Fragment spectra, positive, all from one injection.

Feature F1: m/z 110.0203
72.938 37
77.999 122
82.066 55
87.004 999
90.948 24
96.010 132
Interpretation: No annotation. RT = 98 s

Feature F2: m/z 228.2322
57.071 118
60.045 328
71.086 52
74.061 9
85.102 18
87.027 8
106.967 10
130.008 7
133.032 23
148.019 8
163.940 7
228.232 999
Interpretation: Likely formula C14H29NO ([M+H]+, ion C14H30NO+). RT = 57 s.
Candidates for C14H29NO [M+H]+, with the chance of each: N-dodecylacetamide, CCCCCCCCCCCCNC(C)=O (48%); none of these (52%)
Assigned peaks: 57.071 = C4H9+; 60.045 = C2H6NO+; 71.086 = C5H11+; 85.102 = C6H13+; 228.232 = precursor

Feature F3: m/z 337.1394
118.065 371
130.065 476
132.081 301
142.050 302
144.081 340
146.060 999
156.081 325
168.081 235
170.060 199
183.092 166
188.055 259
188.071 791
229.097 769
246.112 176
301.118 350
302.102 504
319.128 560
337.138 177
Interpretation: Level 3: related to the [M+H]+ ion of 1-beta-D-Glucopyranosyl-L-tryptophan, NC(Cc1cn(C2OC(CO)C(O)C(O)C2O)c2ccccc12)C(=O)O, with -CH2O (-30.0106 Da). That gives C16H20N2O6 ([M+H]+). The formula is firmer than the structure. RT = 82 s.
Assigned peaks: 118.065 = C8H8N+; 130.065 = C9H8N+; 132.081 = C9H10N+; 142.050 = C6H8NO3+; 144.081 = C10H10N+; 146.060 = C9H8NO+; 156.081 = C11H10N+; 168.081 = C12H10N+; 170.060 = C11H8NO+; 183.092 = C12H11N2+; 188.055 = C7H10NO5+; 188.071 = C11H10NO2+; 229.097 = C13H13N2O2+; 246.112 = C14H16NO3+ (C2H5NO3 lost); 302.102 = C16H16NO5+ (H2O + NH3 lost); 337.138 = precursor

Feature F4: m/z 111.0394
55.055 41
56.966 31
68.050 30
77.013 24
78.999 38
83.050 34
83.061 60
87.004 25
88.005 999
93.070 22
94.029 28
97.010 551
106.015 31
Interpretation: No annotation. RT = 60 s

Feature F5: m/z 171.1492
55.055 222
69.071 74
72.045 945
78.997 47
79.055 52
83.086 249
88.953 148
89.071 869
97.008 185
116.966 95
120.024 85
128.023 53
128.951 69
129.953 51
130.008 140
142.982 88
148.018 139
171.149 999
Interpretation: Likely formula C9H18N2O ([M+H]+, ion C9H19N2O+). RT = 91 s.
Candidates for C9H18N2O [M+H]+, with the chance of each: 3-Cyclohexyl-1,1-dimethylurea, CN(C)C(=O)NC1CCCCC1 (24%); none of these (76%)
Assigned peaks: 55.055 = C4H7+; 69.071 = C5H9+; 72.045 = C3H6NO+ (C6H13N lost); 79.055 = C6H7+ (C3H12N2O lost); 83.086 = C6H11+ (C3H8N2O lost); 89.071 = C3H9N2O+ (C6H10 lost); 171.149 = precursor

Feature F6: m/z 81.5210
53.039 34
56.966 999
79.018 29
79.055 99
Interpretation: Not annotated. RT = 96 s

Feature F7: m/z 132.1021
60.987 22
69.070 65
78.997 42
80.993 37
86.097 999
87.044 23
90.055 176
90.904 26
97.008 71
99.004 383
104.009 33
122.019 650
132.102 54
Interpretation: Likely formula C6H13NO2 ([M+H]+, ion C6H14NO2+). RT = 93 s.
Candidates for C6H13NO2 [M+H]+, with the chance of each: Leucine, CC(C)CC(N)C(=O)O (27%); Isoleucine, CCC(C)C(N)C(=O)O (13%); Norleucine, CCCCC(N)C(=O)O (3%); none of these (57%)
Assigned peaks: 69.070 = C5H9+ (CH5NO2 lost); 86.097 = C5H12N+ (CH2O2 lost); 90.055 = C3H8NO2+ (C3H6 lost); 132.102 = precursor

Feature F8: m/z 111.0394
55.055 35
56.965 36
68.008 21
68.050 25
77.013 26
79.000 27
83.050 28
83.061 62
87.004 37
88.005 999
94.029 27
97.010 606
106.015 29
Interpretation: Not annotated. RT = 81 s

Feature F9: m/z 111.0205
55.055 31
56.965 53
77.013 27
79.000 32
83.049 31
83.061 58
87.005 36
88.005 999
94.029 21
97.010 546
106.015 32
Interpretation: Unknown. RT = 99 s

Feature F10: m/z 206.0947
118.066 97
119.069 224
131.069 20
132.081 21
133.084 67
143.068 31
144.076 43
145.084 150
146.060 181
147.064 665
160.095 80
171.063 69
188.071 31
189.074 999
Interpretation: Unassigned. RT = 80 s

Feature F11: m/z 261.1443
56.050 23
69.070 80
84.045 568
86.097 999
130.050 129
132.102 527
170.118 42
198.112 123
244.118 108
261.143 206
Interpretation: [M+H]+ of gamma-Glutamylleucine (C11H20N2O5); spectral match. C(CC(C)C)(N=C(O)CCC(N)C(=O)O)C(=O)O Isomers are not excluded. RT = 74 s.
Assigned peaks: 56.050 = C3H6N+; 84.045 = C4H6NO+; 86.097 = C5H12N+; 130.050 = C5H8NO3+; 132.102 = C6H14NO2+; 170.118 = C9H16NO2+ (C2H5NO3 lost); 198.112 = C10H16NO3+ (CH5NO2 lost); 244.118 = C11H18NO5+ (NH3 lost); 261.143 = precursor

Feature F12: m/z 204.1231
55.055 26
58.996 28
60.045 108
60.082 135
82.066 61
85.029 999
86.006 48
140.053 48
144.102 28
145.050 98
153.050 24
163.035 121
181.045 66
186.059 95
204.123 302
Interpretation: Composition C9H18NO4+; not identified further. RT = 63 s.
Candidates, with the chance of each: Acetylcarnitine, CC(=O)OC(CC(=O)O)C[N+](C)(C)C as [M]+ (41%); 4-acetyloxy-4-oxo-1-(trimethylazaniumyl)butan-2-olate, CC(=O)OC(=O)CC([O-])C[N+](C)(C)C as [M+H]+ (3%); none of these (56%)
Assigned peaks: 60.045 = C2H6NO+; 60.082 = C3H10N+; 82.066 = C5H8N+; 85.029 = C4H5O2+; 145.050 = C6H9O4+ (C3H9N lost); 204.123 = precursor

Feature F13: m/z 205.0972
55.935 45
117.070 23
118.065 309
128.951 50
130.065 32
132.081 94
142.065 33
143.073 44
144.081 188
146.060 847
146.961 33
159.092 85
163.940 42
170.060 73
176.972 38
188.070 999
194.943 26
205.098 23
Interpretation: Level 2: Tryptophan | C11H12N2O2 | [M+H]+ | NC(Cc1c[nH]c2ccccc12)C(=O)O The spectrum does not separate it from O=C(O)CNCc1c[nH]c2ccccc12. RT = 99 s.
Assigned peaks: 117.070 = C9H9+ (C2H4N2O2 lost); 118.065 = C8H8N+ (C3H5NO2 lost); 130.065 = C9H8N+ (C2H5NO2 lost); 132.081 = C9H10N+ (C2H3NO2 lost); 142.065 = C10H8N+ (CH5NO2 lost); 144.081 = C10H10N+ (CH3NO2 lost); 146.060 = C9H8NO+ (C2H5NO lost); 159.092 = C10H11N2+ (CH2O2 lost); 170.060 = C11H8NO+ (H2O + NH3 lost); 188.070 = C11H10NO2+ (NH3 lost); 205.098 = precursor

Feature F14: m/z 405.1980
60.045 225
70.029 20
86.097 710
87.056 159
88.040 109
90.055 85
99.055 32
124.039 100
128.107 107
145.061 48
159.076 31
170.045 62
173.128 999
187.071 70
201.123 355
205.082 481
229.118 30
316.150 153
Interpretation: Likely formula C16H28N4O8 ([M+H]+, ion C16H29N4O8+). RT = 62 s.
Candidates for C16H28N4O8 [M+H]+, with the chance of each: CC(C)CC(NC(=O)C(N)CO)C(=O)NC(CC(=O)O)C(=O)NC(C)C(=O)O (in silico) (17%); none of these (83%)
Assigned peaks: 60.045 = C2H6NO+; 86.097 = C5H12N+; 87.056 = C3H7N2O+; 88.040 = C3H6NO2+; 90.055 = C3H8NO2+; 124.039 = C6H6NO2+; 128.107 = C7H14NO+; 145.061 = C5H9N2O3+; 170.045 = C7H8NO4+; 173.128 = C8H17N2O2+; 187.071 = C7H11N2O4+; 201.123 = C9H17N2O3+; 205.082 = C7H13N2O5+

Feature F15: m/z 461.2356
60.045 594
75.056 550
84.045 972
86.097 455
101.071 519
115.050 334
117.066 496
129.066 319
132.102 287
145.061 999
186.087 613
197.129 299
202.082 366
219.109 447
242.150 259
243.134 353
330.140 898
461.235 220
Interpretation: Likely formula C18H32N6O8 ([M+H]+, ion C18H33N6O8+). RT = 57 s.
Candidates for C18H32N6O8 [M+H]+, with the chance of each: CC(C)CC(NC(=O)C(CCC(N)=O)NC(=O)CNC(=O)CNC(=O)C(N)CO)C(=O)O (in silico) (13%); none of these (87%)
Assigned peaks: 60.045 = C2H6NO+; 75.056 = C2H7N2O+; 84.045 = C4H6NO+; 86.097 = C5H12N+; 101.071 = C4H9N2O+; 115.050 = C4H7N2O2+; 117.066 = C4H9N2O2+; 129.066 = C5H9N2O2+; 132.102 = C6H14NO2+; 145.061 = C5H9N2O3+; 186.087 = C7H12N3O3+; 197.129 = C10H17N2O2+; 202.082 = C7H12N3O4+; 219.109 = C7H15N4O4+; 242.150 = C11H20N3O3+; 243.134 = C11H19N2O4+; 330.140 = C12H20N5O6+; 461.235 = precursor

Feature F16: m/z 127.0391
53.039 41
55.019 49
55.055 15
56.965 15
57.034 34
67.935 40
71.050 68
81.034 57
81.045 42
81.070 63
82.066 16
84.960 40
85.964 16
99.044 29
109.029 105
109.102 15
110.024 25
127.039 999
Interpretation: Composition C6H7O3+; not identified further. RT = 100 s.
Assigned peaks: 53.039 = C4H5+ (C2H2O3 lost); 55.019 = C3H3O+ (C3H4O2 lost); 55.055 = C4H7+ (C2O3 lost); 57.034 = C3H5O+ (C3H2O2 lost); 71.050 = C4H7O+ (C2O2 lost); 81.034 = C5H5O+ (CH2O2 lost); 99.044 = C5H7O2+ (CO lost); 109.029 = C6H5O2+ (H2O lost); 127.039 = precursor

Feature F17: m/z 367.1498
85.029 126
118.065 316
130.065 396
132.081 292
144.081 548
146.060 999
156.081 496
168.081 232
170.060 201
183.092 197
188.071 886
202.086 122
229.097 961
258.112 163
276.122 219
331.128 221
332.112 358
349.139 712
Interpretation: C17H22N2O7, [M+H]+: 1-beta-D-Glucopyranosyl-L-tryptophan or an isomer (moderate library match). NC(Cc1cn(C2OC(CO)C(O)C(O)C2O)c2ccccc12)C(=O)O. RT = 75 s.
Assigned peaks: 85.029 = C4H5O2+; 118.065 = C8H8N+; 130.065 = C9H8N+; 132.081 = C9H10N+; 144.081 = C10H10N+; 146.060 = C9H8NO+; 156.081 = C11H10N+; 168.081 = C12H10N+; 170.060 = C11H8NO+; 183.092 = C12H11N2+; 188.071 = C11H10NO2+; 202.086 = C12H12NO2+; 229.097 = C13H13N2O2+; 258.112 = C15H16NO3+; 332.112 = C17H18NO6+ (H2O + NH3 lost)

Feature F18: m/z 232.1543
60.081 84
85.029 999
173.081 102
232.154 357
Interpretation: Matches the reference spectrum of CAR 4:0: C11H22NO4, ion [M]+. The spectrum gives chain length, not branching or attachment site. RT = 74 s.
Assigned peaks: 60.081 = C3H10N+; 85.029 = C4H5O2+; 173.081 = C8H13O4+ (C3H9N lost); 232.154 = precursor

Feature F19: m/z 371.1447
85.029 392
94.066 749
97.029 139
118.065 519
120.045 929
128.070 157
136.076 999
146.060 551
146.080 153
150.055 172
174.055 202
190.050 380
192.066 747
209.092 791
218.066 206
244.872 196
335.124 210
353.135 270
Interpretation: Likely formula C16H22N2O8 ([M+H]+, ion C16H23N2O8+). RT = 60 s.
Candidates for C16H22N2O8 [M+H]+, with the chance of each: NC(CC(=O)c1ccccc1NC1OC(CO)C(O)C(O)C1O)C(=O)O (19%); Nc1ccccc1C(=O)CC(NC1OC(CO)C(O)C(O)C1O)C(=O)O (in silico) (9%); Nc1ccccc1C(=O)CC(NCC(=O)C(O)C(O)C(O)CO)C(=O)O (in silico) (3%); none of these (69%)
Assigned peaks: 85.029 = C4H5O2+; 94.066 = C6H8N+; 97.029 = C5H5O2+; 118.065 = C8H8N+; 120.045 = C7H6NO+; 128.070 = C6H10NO2+; 136.076 = C8H10NO+; 146.060 = C9H8NO+; 150.055 = C8H8NO2+; 174.055 = C10H8NO2+; 190.050 = C10H8NO3+; 192.066 = C10H10NO3+; 209.092 = C10H13N2O3+; 218.066 = C8H12NO6+; 335.124 = C16H19N2O6+ (2 H2O lost); 353.135 = C16H21N2O7+ (H2O lost)

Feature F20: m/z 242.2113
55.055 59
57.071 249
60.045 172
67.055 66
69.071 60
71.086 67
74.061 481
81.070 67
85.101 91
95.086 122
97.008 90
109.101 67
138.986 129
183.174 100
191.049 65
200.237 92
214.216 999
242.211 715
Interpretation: Composition C14H28NO2+; not identified further. RT = 95 s.
Assigned peaks: 55.055 = C4H7+; 57.071 = C4H9+; 60.045 = C2H6NO+; 67.055 = C5H7+; 69.071 = C5H9+; 71.086 = C5H11+; 74.061 = C3H8NO+; 81.070 = C6H9+; 85.101 = C6H13+; 95.086 = C7H11+; 109.101 = C8H13+; 183.174 = C12H23O+ (C2H5NO lost); 214.216 = C13H28NO+ (CO lost); 242.211 = precursor

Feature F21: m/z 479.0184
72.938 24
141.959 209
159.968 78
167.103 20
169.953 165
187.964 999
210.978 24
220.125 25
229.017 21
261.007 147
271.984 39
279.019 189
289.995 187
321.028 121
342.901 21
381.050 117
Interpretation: Unassigned. RT = 71 s

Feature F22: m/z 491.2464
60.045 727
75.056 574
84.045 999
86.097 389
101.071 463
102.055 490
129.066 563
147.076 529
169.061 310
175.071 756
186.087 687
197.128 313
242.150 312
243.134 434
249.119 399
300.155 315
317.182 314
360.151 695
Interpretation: Likely formula C19H34N6O9 ([M+H]+, ion C19H35N6O9+). Class: Polypeptides. RT = 58 s.
Candidates for C19H34N6O9 [M+H]+, with the chance of each: CC(C)CC(NC(=O)C(CCC(N)=O)NC(=O)CNC(=O)C(CO)NC(=O)C(N)CO)C(=O)O (in silico) (22%); none of these (78%)
Assigned peaks: 60.045 = C2H6NO+; 75.056 = C2H7N2O+; 84.045 = C4H6NO+; 86.097 = C5H12N+; 101.071 = C4H9N2O+; 102.055 = C4H8NO2+; 129.066 = C5H9N2O2+; 147.076 = C5H11N2O3+; 169.061 = C7H9N2O3+; 175.071 = C6H11N2O4+; 186.087 = C7H12N3O3+; 197.128 = C10H17N2O2+; 242.150 = C11H20N3O3+; 243.134 = C11H19N2O4+; 249.119 = C8H17N4O5+; 317.182 = C13H25N4O5+; 360.151 = C13H22N5O7+

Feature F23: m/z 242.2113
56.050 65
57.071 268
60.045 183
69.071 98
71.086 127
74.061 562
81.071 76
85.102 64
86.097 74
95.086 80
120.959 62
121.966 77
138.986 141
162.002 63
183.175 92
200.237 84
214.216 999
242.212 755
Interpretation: Composition C14H28NO2+; not identified further. RT = 57 s.
Assigned peaks: 56.050 = C3H6N+; 57.071 = C4H9+; 60.045 = C2H6NO+; 69.071 = C5H9+; 71.086 = C5H11+; 74.061 = C3H8NO+; 81.071 = C6H9+; 85.102 = C6H13+; 86.097 = C5H12N+; 95.086 = C7H11+; 183.175 = C12H23O+ (C2H5NO lost); 214.216 = C13H28NO+ (CO lost); 242.212 = precursor

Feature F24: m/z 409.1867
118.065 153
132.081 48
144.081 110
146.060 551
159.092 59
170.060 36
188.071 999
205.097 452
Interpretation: Composition C22H25N4O4+; not identified further. RT = 78 s.
Candidates for C11H12N2O2 [2M+H]+, with the chance of each: Tryptophan, NC(Cc1c[nH]c2ccccc12)C(=O)O (30%); none of these (70%)
Assigned peaks: 118.065 = C8H8N+; 132.081 = C9H10N+; 144.081 = C10H10N+; 146.060 = C9H8NO+; 159.092 = C10H11N2+; 188.071 = C11H10NO2+; 205.097 = C11H13N2O2+

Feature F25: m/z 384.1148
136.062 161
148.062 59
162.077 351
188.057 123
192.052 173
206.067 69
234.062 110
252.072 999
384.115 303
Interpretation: C14H17N5O8, seen as [M+H]+. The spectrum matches S-N6-succinyladenosine, O=C(O)CC(Nc1ncnc2c1ncn2C1OC(CO)C(O)C1O)C(=O)O (MSI level 2). A positional isomer or stereoisomer could give the same spectrum. RT = 57 s

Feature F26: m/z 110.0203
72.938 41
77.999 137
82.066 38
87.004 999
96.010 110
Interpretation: Unknown. RT = 110 s

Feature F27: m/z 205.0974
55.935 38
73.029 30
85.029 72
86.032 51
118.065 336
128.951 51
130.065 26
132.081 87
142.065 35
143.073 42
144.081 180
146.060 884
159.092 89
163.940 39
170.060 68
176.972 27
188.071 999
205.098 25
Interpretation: Level 2: Tryptophan | C11H12N2O2 | [M+H]+ | NC(Cc1c[nH]c2ccccc12)C(=O)O Could also be O=C(O)CNCc1c[nH]c2ccccc12. RT = 67 s.
Assigned peaks: 118.065 = C8H8N+ (C3H5NO2 lost); 130.065 = C9H8N+ (C2H5NO2 lost); 132.081 = C9H10N+ (C2H3NO2 lost); 142.065 = C10H8N+ (CH5NO2 lost); 144.081 = C10H10N+ (CH3NO2 lost); 146.060 = C9H8NO+ (C2H5NO lost); 159.092 = C10H11N2+ (CH2O2 lost); 170.060 = C11H8NO+ (H2O + NH3 lost); 188.071 = C11H10NO2+ (NH3 lost); 205.098 = precursor

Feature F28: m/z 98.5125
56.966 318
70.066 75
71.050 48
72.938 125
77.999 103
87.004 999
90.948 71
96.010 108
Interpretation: No annotation. RT = 108 s

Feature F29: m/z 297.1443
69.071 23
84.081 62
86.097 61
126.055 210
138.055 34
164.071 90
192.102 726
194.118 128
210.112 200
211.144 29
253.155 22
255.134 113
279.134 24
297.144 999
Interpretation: Likely formula C14H20N2O5 ([M+H]+, ion C14H21N2O5+). Class: Carboxylic acids and derivatives. RT = 56 s.
Candidates for C14H20N2O5 [M+H]+, with the chance of each: CC(=O)NC(CCCCn1cc(O)c(=O)cc1C)C(=O)O (in silico) (7%); CC(=O)NC(CCCCn1ccc(=O)c(O)c1C)C(=O)O (in silico) (5%); CC(=O)NC(CCCCNCC(=O)c1ccco1)C(=O)O (in silico) (4%); none of these (84%)
Assigned peaks: 84.081 = C5H10N+; 86.097 = C5H12N+; 126.055 = C6H8NO2+; 138.055 = C7H8NO2+; 164.071 = C9H10NO2+; 192.102 = C11H14NO2+; 194.118 = C11H16NO2+; 210.112 = C11H16NO3+ (C3H5NO2 lost); 255.134 = C12H19N2O4+ (C2H2O lost); 297.144 = precursor

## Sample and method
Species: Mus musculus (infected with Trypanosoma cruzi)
Acquired on: Q Exactive
Study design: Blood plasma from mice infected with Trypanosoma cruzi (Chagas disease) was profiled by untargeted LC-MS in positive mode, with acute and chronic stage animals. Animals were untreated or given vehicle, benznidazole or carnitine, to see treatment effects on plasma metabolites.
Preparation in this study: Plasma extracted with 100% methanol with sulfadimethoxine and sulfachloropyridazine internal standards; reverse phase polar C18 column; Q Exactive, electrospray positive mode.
Run details: health: acute Chagas disease; material: blood plasma; treatment: vehicle; method: polar C18, positive mode, Q Exactive; extract: methanol (100%); latitude and longitude as deposited: 35.19 N, 97.44 W
Title: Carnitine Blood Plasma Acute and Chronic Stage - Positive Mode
